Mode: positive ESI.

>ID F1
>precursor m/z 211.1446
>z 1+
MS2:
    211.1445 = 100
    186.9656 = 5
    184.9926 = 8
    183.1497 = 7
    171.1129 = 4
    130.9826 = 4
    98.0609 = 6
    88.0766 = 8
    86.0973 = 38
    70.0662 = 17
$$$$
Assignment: C11H19N2O2+; most likely C11H18N2O2 as [M+H]+. No structure assigned. RT = 0.0 min.
Candidates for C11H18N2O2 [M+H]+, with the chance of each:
- 0.15 Cyclo(proline-leucine), CC(C)CC1NC(=O)C2CCCN2C1=O
- 0.85 other
Peaks:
- 211.1445 precursor
- 183.1497 C10H19N2O+ (CO lost)
- 171.1129 C8H15N2O2+ (C3H4 lost)
- 98.0609 C5H8NO+
- 88.0766 C4H10NO+
- 86.0973 C5H12N+
- 70.0662 C4H8N+

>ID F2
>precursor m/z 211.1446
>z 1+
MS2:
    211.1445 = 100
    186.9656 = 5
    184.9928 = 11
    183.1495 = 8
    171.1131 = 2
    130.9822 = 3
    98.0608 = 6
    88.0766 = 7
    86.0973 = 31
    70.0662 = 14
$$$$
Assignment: C11H19N2O2+; most likely C11H18N2O2 as [M+H]+. No structure assigned. Class: Carboxylic acids and derivatives. RT = 1.2 min.
Candidates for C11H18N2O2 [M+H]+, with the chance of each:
- 0.15 Cyclo(proline-leucine), CC(C)CC1NC(=O)C2CCCN2C1=O
- 0.85 other
Peaks:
- 211.1445 precursor
- 183.1495 C10H19N2O+ (CO lost)
- 171.1131 C8H15N2O2+ (C3H4 lost)
- 98.0608 C5H8NO+
- 88.0766 C4H10NO+
- 86.0973 C5H12N+
- 70.0662 C4H8N+

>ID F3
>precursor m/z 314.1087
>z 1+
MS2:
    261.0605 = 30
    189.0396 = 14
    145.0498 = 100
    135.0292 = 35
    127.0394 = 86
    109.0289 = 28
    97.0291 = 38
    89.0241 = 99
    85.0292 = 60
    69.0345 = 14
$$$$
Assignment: C10H20NO10+; most likely C10H16O10 as [M+NH4]+. No structure assigned. RT = 1.4 min.
Candidates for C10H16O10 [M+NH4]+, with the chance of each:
- 0.10 O=CC(OC(=O)C(O)CC(=O)O)C(O)C(O)C(O)CO
- 0.09 O=C(CC(O)C(=O)O)OCC1OC(O)C(O)C(O)C1O (in silico)
- 0.07 O=C(O)CC(O)C(=O)OCC1OC(O)C(O)C(O)C1O
- 0.74 other
Peaks:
- 261.0605 C10H13O8+ (2 H2O + NH3 lost)
- 189.0396 C7H9O6+
- 145.0498 C6H9O4+
- 135.0292 C4H7O5+
- 127.0394 C6H7O3+
- 109.0289 C6H5O2+
- 97.0291 C5H5O2+
- 89.0241 C3H5O3+
- 85.0292 C4H5O2+
- 69.0345 C4H5O+

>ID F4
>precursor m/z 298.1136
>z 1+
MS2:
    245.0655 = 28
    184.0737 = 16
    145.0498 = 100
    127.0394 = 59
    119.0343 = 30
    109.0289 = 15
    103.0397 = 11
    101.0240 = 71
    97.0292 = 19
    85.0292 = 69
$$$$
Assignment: C10H20NO9+; most likely C10H16O9 as [M+NH4]+. No structure assigned. RT = 1.5 min.
Peaks:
- 245.0655 C10H13O7+ (2 H2O + NH3 lost)
- 184.0737 C9H12O4+•
- 145.0498 C6H9O4+
- 127.0394 C6H7O3+
- 119.0343 C4H7O4+
- 109.0289 C6H5O2+
- 103.0397 C4H7O3+
- 101.0240 C4H5O3+
- 97.0292 C5H5O2+
- 85.0292 C4H5O2+

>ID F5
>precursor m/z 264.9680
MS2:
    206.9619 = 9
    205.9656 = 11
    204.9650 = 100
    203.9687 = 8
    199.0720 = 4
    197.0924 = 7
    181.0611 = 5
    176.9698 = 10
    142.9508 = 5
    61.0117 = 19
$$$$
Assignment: Unknown. RT = 1.5 min

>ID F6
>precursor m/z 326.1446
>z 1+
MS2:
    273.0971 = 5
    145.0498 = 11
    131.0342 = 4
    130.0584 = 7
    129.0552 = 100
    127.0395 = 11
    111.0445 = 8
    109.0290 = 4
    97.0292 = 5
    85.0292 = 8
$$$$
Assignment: C12H24NO9+; most likely C12H20O9 as [M+NH4]+. No structure assigned. RT = 1.5 min.
Peaks:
- 273.0971 C12H17O7+ (2 H2O + NH3 lost)
- 145.0498 C6H9O4+
- 131.0342 C5H7O4+
- 129.0552 C6H9O3+
- 127.0395 C6H7O3+
- 111.0445 C6H7O2+
- 109.0290 C6H5O2+
- 97.0292 C5H5O2+
- 85.0292 C4H5O2+

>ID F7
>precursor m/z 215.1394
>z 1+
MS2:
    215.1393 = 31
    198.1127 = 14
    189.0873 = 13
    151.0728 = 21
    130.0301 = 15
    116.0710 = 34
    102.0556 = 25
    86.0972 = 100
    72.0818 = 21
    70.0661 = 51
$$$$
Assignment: C10H19N2O3+; most likely C10H18N2O3 as [M+H]+. No structure assigned. Class: Carboxylic acids and derivatives. RT = 1.5 min.
Peaks:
- 215.1393 precursor
- 198.1127 C10H16NO3+ (NH3 lost)
- 116.0710 C5H10NO2+ (C5H9NO lost)
- 102.0556 C4H8NO2+
- 86.0972 C5H12N+
- 72.0818 C4H10N+
- 70.0661 C4H8N+

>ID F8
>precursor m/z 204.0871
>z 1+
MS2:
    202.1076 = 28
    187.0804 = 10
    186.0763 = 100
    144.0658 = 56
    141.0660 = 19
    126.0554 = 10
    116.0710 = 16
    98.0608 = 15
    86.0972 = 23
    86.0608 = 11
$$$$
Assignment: Ion formula C8H14NO5+; adduct and structure open. RT = 1.6 min.
Peaks:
- 186.0763 C8H12NO4+ (H2O lost)
- 144.0658 C6H10NO3+ (C2H4O2 lost)
- 126.0554 C6H8NO2+ (C2H6O3 lost)
- 116.0710 C5H10NO2+ (C3H4O3 lost)
- 98.0608 C5H8NO+
- 86.0972 C5H12N+
- 86.0608 C4H8NO+

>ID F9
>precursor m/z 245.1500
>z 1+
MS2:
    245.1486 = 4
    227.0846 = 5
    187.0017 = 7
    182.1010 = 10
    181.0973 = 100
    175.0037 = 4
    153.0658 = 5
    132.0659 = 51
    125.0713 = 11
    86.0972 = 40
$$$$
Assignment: C11H21N2O4+; most likely C11H20N2O4 as [M+H]+. No structure assigned. Class: Carboxylic acids and derivatives. RT = 1.6 min.
Candidates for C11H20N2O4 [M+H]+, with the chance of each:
- 0.10 CC(C)CC(N)C(=O)N1CC(O)CC1C(=O)O
- 0.07 isoleucyl-hydroxyproline, CCC(C)C(N)C(=O)N1CC(O)CC1C(=O)O
- 0.83 other
Peaks:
- 245.1486 precursor
- 181.0973 C9H13N2O2+ (C2H8O2 lost)
- 132.0659 C5H10NO3+
- 125.0713 C6H9N2O+
- 86.0972 C5H12N+

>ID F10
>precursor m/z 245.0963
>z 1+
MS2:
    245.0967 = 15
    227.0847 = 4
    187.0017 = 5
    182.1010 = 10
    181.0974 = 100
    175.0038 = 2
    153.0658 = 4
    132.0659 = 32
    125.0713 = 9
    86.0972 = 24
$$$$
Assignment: C10H17N2O3S+; most likely C10H16N2O3S as [M+H]+. No structure assigned. Class: Carboxylic acids and derivatives. RT = 1.6 min.
Candidates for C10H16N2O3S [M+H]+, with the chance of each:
- 0.50 Cyclo(L-Pro-OMet), C[S+]([O-])CCC1NC(=O)C2CCCN2C1=O
- 0.50 other
Peaks:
- 245.0967 precursor
- 227.0847 C10H15N2O2S+ (H2O lost)
- 181.0974 C9H13N2O2+ (CH4OS lost)
- 153.0658 C7H9N2O2+ (C3H8OS lost)
- 132.0659 C5H10NO3+
- 125.0713 C6H9N2O+
- 86.0972 C5H12N+

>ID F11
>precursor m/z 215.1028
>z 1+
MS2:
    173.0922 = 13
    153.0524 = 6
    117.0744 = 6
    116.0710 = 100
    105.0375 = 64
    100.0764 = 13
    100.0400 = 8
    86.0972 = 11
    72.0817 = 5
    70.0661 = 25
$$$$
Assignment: C9H15N2O4+; most likely C9H14N2O4 as [M+H]+. No structure assigned. Class: Carboxylic acids and derivatives. RT = 1.8 min.
Candidates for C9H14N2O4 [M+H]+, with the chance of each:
- 0.50 1-(2-acetamidoacetyl)pyrrolidine-2-carboxylic acid, CC(=O)NCC(=O)N1CCCC1C(=O)O
- 0.50 other
Peaks:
- 173.0922 C7H13N2O3+ (C2H2O lost)
- 116.0710 C5H10NO2+ (C4H5NO2 lost)
- 100.0764 C5H10NO+
- 100.0400 C4H6NO2+
- 86.0972 C5H12N+
- 72.0817 C4H10N+
- 70.0661 C4H8N+

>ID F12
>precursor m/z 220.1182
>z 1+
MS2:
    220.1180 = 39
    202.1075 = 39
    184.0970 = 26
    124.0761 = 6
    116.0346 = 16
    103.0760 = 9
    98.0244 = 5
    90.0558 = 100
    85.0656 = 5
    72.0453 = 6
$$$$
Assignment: [M+H]+ of pantothenic acid (C9H17NO5); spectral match. CC(C)(CO)C(O)C(=O)NCCC(=O)O. Class: Organic oxygen compounds > Organooxygen compounds. RT = 1.9 min.
Peaks:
- 220.1180 precursor
- 202.1075 C9H16NO4+ (H2O lost)
- 184.0970 C9H14NO3+ (2 H2O lost)
- 124.0761 C7H10NO+ (C2H8O4 lost)
- 116.0346 C4H6NO3+ (*C(=O)NCCC(=O)O)
- 103.0760 C5H11O2+ (*C(O)C(C)(C)CO)
- 98.0244 C4H4NO2+
- 90.0558 C3H8NO2+
- 85.0656 C5H9O+
- 72.0453 C3H6NO+

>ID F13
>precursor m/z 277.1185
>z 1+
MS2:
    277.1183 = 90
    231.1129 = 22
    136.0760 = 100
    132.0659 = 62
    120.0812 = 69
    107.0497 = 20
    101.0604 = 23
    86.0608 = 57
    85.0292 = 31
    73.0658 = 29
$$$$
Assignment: Ion formula C14H17N2O4+; adduct and structure open. Class: Carboxylic acids and derivatives. RT = 1.9 min.
Peaks:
- 231.1129 C13H15N2O2+ (CH2O2 lost)
- 136.0760 C8H10NO+
- 132.0659 C5H10NO3+
- 120.0812 C8H10N+
- 107.0497 C7H7O+
- 101.0604 C5H9O2+
- 86.0608 C4H8NO+
- 85.0292 C4H5O2+
- 73.0658 C4H9O+

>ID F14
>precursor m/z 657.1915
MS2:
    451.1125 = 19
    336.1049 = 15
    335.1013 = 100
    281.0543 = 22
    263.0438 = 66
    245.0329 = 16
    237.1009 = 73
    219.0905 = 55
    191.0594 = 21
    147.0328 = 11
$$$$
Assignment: Unknown. RT = 1.9 min

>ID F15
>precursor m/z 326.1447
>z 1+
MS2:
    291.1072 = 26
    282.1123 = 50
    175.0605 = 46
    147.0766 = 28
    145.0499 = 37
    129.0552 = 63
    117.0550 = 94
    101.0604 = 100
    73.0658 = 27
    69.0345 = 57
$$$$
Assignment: C12H24NO9+; most likely C12H20O9 as [M+NH4]+. No structure assigned. RT = 2.0 min.
Peaks:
- 291.1072 C12H19O8+ (H2O + NH3 lost)
- 175.0605 C7H11O5+
- 145.0499 C6H9O4+
- 129.0552 C6H9O3+
- 117.0550 C5H9O3+
- 101.0604 C5H9O2+
- 73.0658 C4H9O+
- 69.0345 C4H5O+

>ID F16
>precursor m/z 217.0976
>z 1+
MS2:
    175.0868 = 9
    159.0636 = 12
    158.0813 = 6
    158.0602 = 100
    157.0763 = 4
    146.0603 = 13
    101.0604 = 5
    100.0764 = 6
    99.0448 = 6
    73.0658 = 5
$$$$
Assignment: Ion formula C12H13N2O2+; adduct and structure open. RT = 2.0 min.
Candidates, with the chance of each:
- 0.17 Bacilsubteramide A, CC(=O)NCCC1(O)C(=O)Nc2ccccc21 as [M+H-H2O]+
- 0.03 CC(=O)NCC=C1C(=O)Nc2ccccc21 as [M+H]+ (in silico)
- 0.80 other
Peaks:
- 175.0868 C10H11N2O+ (C2H2O lost)
- 158.0602 C10H8NO+ (C2H5NO lost)
- 146.0603 C9H8NO+ (C3H5NO lost)
- 101.0604 C5H9O2+
- 99.0448 C5H7O2+
- 73.0658 C4H9O+

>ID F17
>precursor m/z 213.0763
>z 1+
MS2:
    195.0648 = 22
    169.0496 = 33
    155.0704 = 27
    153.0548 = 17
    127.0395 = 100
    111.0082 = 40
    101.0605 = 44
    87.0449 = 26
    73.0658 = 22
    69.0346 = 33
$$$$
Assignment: C10H13O5+; most likely C10H12O5 as [M+H]+. No structure assigned. RT = 2.1 min.
Candidates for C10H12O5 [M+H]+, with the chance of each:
- 0.14 CC(O)CC(=O)Cc1cc(O)cc(=O)o1 (in silico)
- 0.86 other
Peaks:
- 195.0648 C10H11O4+ (H2O lost)
- 169.0496 C8H9O4+ (C2H4O lost)
- 155.0704 C8H11O3+ (C2H2O2 lost)
- 153.0548 C8H9O3+ (C2H4O2 lost)
- 127.0395 C6H7O3+ (C4H6O2 lost)
- 111.0082 C5H3O3+
- 101.0605 C5H9O2+
- 87.0449 C4H7O2+
- 73.0658 C4H9O+
- 69.0346 C4H5O+

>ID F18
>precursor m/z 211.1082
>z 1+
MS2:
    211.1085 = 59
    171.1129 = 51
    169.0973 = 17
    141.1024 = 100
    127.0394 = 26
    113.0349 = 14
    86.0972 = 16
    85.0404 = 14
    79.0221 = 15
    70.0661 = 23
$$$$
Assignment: Best ion formula, uncertain: C10H15N2O3+. This ion alone may not settle the call. RT = 2.2 min.
Peaks:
- 211.1085 precursor
- 169.0973 C8H13N2O2+ (C2H2O lost)
- 141.1024 C7H13N2O+ (C3H2O2 lost)
- 127.0394 C6H7O3+ (C4H8N2 lost)
- 113.0349 C4H5N2O2+ (C6H10O lost)
- 86.0972 C5H12N+
- 85.0404 C3H5N2O+
- 70.0661 C4H8N+

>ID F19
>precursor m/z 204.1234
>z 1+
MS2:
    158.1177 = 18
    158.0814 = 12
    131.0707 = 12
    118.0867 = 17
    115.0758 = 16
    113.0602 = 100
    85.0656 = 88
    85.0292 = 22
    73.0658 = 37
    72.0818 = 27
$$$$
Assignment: Ion formula C9H18NO4+; adduct and structure open. RT = 2.3 min.
Peaks:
- 158.1177 C8H16NO2+ (CH2O2 lost)
- 158.0814 C7H12NO3+ (C2H6O lost)
- 131.0707 C6H11O3+ (C3H7NO lost)
- 118.0867 C5H12NO2+ (C4H6O2 lost)
- 115.0758 C6H11O2+ (C3H7NO2 lost)
- 113.0602 C6H9O2+ (C3H9NO2 lost)
- 85.0656 C5H9O+
- 85.0292 C4H5O2+
- 73.0658 C4H9O+
- 72.0818 C4H10N+

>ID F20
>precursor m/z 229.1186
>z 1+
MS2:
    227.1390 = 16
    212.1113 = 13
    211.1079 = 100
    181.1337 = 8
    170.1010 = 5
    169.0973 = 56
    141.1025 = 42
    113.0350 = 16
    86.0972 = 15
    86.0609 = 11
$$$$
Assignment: C10H17N2O4+; most likely C10H16N2O4 as [M+H]+. No structure assigned. RT = 2.3 min.
Peaks:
- 211.1079 C10H15N2O3+ (H2O lost)
- 169.0973 C8H13N2O2+ (C2H4O2 lost)
- 141.1025 C7H13N2O+ (C3H4O3 lost)
- 113.0350 C4H5N2O2+
- 86.0972 C5H12N+
- 86.0609 C4H8NO+

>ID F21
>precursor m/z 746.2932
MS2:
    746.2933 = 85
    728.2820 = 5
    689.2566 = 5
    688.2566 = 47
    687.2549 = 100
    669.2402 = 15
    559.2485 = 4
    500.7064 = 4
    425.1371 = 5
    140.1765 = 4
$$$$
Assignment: No confident match or formula. RT = 2.3 min

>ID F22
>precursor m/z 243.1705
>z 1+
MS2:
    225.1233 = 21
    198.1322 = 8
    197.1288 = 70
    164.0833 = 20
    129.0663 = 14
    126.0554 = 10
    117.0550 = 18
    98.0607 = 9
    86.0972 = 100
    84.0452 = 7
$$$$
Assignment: Ion formula C12H23N2O3+; adduct and structure open. Class: Carboxylic acids and derivatives. RT = 2.3 min.
Peaks:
- 197.1288 C10H17N2O2+ (C2H6O lost)
- 164.0833 C10H12O2+•
- 129.0663 C5H9N2O2+
- 126.0554 C6H8NO2+
- 117.0550 C5H9O3+
- 98.0607 C5H8NO+
- 86.0972 C5H12N+
- 84.0452 C4H6NO+

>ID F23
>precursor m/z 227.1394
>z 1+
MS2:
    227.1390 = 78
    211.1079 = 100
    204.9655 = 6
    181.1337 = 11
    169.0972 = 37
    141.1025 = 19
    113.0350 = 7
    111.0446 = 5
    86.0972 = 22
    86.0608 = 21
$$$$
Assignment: Ion formula C11H19N2O3+; adduct and structure open. RT = 2.4 min.
Peaks:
- 227.1390 precursor
- 211.1079 C10H15N2O3+ (CH4 lost)
- 181.1337 C10H17N2O+ (CH2O2 lost)
- 169.0972 C8H13N2O2+ (C3H6O lost)
- 141.1025 C7H13N2O+ (C4H6O2 lost)
- 113.0350 C4H5N2O2+
- 111.0446 C6H7O2+
- 86.0972 C5H12N+
- 86.0608 C4H8NO+

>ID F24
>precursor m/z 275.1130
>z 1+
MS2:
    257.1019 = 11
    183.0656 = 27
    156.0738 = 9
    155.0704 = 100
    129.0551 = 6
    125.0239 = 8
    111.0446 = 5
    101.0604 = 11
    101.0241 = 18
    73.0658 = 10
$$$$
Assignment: Best ion formula, uncertain: C12H19O7+. RT = 2.4 min.
Peaks:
- 257.1019 C12H17O6+ (H2O lost)
- 183.0656 C9H11O4+ (C3H8O3 lost)
- 155.0704 C8H11O3+
- 129.0551 C6H9O3+
- 125.0239 C6H5O3+
- 111.0446 C6H7O2+
- 101.0604 C5H9O2+
- 101.0241 C4H5O3+
- 73.0658 C4H9O+

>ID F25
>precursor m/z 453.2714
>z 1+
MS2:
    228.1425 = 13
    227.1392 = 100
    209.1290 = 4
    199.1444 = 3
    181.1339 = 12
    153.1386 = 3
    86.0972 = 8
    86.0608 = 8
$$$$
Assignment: Ion formula C22H37N4O6+; adduct and structure open. RT = 2.4 min.
Peaks:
- 227.1392 C11H19N2O3+
- 181.1339 C10H17N2O+
- 86.0972 C5H12N+
- 86.0608 C4H8NO+

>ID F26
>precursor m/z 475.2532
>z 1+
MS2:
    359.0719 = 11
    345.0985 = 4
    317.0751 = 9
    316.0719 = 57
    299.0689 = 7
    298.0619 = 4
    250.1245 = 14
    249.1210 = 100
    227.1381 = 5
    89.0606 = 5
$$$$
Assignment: Ion formula C22H36N4NaO6+; adduct and structure open. This ion alone may not settle the call. RT = 2.4 min.
Peaks:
- 227.1381 C9H20N2NaO3+

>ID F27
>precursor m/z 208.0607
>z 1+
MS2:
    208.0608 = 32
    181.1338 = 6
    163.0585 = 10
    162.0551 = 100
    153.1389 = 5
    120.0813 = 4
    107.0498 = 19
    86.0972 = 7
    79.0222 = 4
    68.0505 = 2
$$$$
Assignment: C10H10NO4+; most likely C10H9NO4 as [M+H]+. No structure assigned. RT = 2.5 min.
Candidates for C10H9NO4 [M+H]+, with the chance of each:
- 0.13 O=C1NC(C(=O)O)Cc2ccc(O)cc21
- 0.04 JS-1, O=C(O)C1Cc2cc(O)c(O)cc2C=N1
- 0.83 other
Peaks:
- 208.0608 precursor
- 162.0551 C9H8NO2+ (CH2O2 lost)
- 107.0498 C7H7O+

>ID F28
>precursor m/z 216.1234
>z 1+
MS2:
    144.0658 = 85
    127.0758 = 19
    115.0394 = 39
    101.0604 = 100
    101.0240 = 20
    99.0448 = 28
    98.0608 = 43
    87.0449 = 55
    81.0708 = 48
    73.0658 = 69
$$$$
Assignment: Level 4: C10H18NO4+. RT = 2.5 min.
Peaks:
- 144.0658 C6H10NO3+ (C4H8O lost)
- 127.0758 C7H11O2+ (C3H7NO2 lost)
- 115.0394 C5H7O3+
- 101.0604 C5H9O2+
- 101.0240 C4H5O3+
- 99.0448 C5H7O2+
- 98.0608 C5H8NO+
- 87.0449 C4H7O2+
- 81.0708 C6H9+
- 73.0658 C4H9O+

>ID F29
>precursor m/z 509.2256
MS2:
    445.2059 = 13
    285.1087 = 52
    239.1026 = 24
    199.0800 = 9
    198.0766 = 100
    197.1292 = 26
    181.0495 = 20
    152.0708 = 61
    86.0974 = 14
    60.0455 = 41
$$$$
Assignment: No confident match or formula. RT = 2.5 min

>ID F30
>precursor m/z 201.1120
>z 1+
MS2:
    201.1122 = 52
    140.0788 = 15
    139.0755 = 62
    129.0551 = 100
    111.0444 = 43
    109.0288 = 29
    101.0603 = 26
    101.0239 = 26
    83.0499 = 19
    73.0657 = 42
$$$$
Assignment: Ion formula C10H17O4+; adduct and structure open. RT = 2.6 min.
Candidates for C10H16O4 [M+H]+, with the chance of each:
- 0.10 1,6-dioxacyclododecane-7,12-dione, O=C1CCCCC(=O)OCCCCO1
- 0.90 other
Peaks:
- 201.1122 precursor
- 139.0755 C8H11O2+ (C2H6O2 lost)
- 129.0551 C6H9O3+ (C4H8O lost)
- 111.0444 C6H7O2+ (C4H10O2 lost)
- 109.0288 C6H5O2+ (C4H12O2 lost)
- 101.0603 C5H9O2+
- 101.0239 C4H5O3+
- 83.0499 C5H7O+
- 73.0657 C4H9O+

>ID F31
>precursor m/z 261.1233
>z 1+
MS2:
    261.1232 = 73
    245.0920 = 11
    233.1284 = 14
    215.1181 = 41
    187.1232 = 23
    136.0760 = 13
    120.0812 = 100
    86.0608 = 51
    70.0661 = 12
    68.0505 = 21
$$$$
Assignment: Ion formula C14H17N2O3+; adduct and structure open. Class: Carboxylic acids and derivatives. RT = 2.6 min.
Peaks:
- 261.1232 precursor
- 245.0920 C13H13N2O3+ (CH4 lost)
- 233.1284 C13H17N2O2+ (CO lost)
- 215.1181 C13H15N2O+ (CH2O2 lost)
- 187.1232 C12H15N2+ (C2H2O3 lost)
- 136.0760 C8H10NO+
- 120.0812 C8H10N+
- 86.0608 C4H8NO+
- 70.0661 C4H8N+
- 68.0505 C4H6N+

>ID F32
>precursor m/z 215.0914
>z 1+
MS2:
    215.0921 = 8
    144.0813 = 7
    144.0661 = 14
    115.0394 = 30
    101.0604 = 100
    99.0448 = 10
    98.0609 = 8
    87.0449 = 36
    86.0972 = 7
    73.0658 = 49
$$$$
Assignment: Ion formula C10H15O5+; adduct and structure open. This ion alone may not settle the call. RT = 2.6 min.
Peaks:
- 215.0921 precursor
- 115.0394 C5H7O3+
- 101.0604 C5H9O2+
- 99.0448 C5H7O2+
- 87.0449 C4H7O2+
- 73.0658 C4H9O+

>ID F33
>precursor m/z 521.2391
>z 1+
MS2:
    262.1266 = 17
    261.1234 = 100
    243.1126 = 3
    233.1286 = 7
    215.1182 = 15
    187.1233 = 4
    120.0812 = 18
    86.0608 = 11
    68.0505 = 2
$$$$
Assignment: Ion formula C28H33N4O6+; adduct and structure open. Class: Carboxylic acids and derivatives. RT = 2.6 min.
Peaks:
- 261.1234 C14H17N2O3+
- 233.1286 C13H17N2O2+
- 215.1182 C13H15N2O+
- 120.0812 C8H10N+
- 86.0608 C4H8NO+

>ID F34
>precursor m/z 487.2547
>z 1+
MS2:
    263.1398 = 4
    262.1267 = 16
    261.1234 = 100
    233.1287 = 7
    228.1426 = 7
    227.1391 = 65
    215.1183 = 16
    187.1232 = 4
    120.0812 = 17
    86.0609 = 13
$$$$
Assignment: Ion formula C25H35N4O6+; adduct and structure open. Class: Carboxylic acids and derivatives. RT = 2.6 min.
Peaks:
- 263.1398 C14H19N2O3+
- 261.1234 C14H17N2O3+
- 233.1287 C13H17N2O2+
- 227.1391 C11H19N2O3+
- 215.1183 C13H15N2O+
- 187.1232 C12H15N2+
- 120.0812 C8H10N+
- 86.0609 C4H8NO+

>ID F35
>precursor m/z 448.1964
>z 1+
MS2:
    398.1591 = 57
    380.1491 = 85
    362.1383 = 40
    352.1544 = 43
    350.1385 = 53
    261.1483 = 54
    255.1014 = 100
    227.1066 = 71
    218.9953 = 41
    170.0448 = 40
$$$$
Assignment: C23H30NO8+; most likely C23H29NO8 as [M+H]+. No structure assigned. RT = 2.6 min.
Peaks:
- 398.1591 C22H24NO6+ (CH6O2 lost)
- 380.1491 C22H22NO5+ (CH8O3 lost)
- 362.1383 C22H20NO4+ (CH10O4 lost)
- 352.1544 C21H22NO4+ (C2H8O4 lost)
- 350.1385 C21H20NO4+ (C2H10O4 lost)
- 261.1483 C16H21O3+
- 255.1014 C16H15O3+
- 227.1066 C15H15O2+
- 170.0448 C7H8NO4+

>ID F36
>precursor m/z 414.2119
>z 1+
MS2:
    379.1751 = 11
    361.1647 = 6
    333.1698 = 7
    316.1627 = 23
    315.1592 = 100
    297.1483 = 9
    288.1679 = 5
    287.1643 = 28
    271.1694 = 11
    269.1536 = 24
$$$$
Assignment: C20H32NO8+; most likely C20H28O8 as [M+NH4]+. No structure assigned. Class: Prenol lipids. RT = 2.6 min.
Peaks:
- 379.1751 C20H27O7+ (H2O + NH3 lost)
- 361.1647 C20H25O6+ (2 H2O + NH3 lost)
- 333.1698 C19H25O5+ (CH7NO3 lost)
- 315.1592 C19H23O4+ (CH9NO4 lost)
- 297.1483 C19H21O3+
- 287.1643 C18H23O3+
- 271.1694 C18H23O2+
- 269.1536 C18H21O2+

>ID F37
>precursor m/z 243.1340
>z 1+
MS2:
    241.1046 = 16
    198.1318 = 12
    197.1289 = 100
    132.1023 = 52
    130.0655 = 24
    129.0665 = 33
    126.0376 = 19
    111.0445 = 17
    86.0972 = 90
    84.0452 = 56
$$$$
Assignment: Ion formula C11H19N2O4+; adduct and structure open. RT = 2.7 min.
Peaks:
- 197.1289 C10H17N2O2+ (CH2O2 lost)
- 132.1023 C6H14NO2+
- 130.0655 C9H8N+
- 129.0665 C5H9N2O2+
- 111.0445 C6H7O2+
- 86.0972 C5H12N+
- 84.0452 C4H6NO+

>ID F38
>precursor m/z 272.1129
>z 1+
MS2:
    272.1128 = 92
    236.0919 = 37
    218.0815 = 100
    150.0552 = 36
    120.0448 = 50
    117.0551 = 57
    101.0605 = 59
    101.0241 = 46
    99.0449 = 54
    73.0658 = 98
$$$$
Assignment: Ion formula C12H18NO6+; adduct and structure open. RT = 2.7 min.
Peaks:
- 272.1128 precursor
- 236.0919 C12H14NO4+ (2 H2O lost)
- 218.0815 C12H12NO3+ (3 H2O lost)
- 150.0552 C8H8NO2+
- 120.0448 C7H6NO+
- 117.0551 C5H9O3+
- 101.0605 C5H9O2+
- 101.0241 C4H5O3+
- 99.0449 C5H7O2+
- 73.0658 C4H9O+

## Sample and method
Species: Fusarium fujikuroi
Mass spectrometer: Q Exactive
Sample metadata: medium: low-nitrogen ICI medium (6 mM NH4NO3); material: culture extract; treatment: conditioned medium of R. solanacearum GMI1000 (ralsolamycin producer)
Study: Fusarium
Tags: Co-Culture 10% ICI 100% ICI
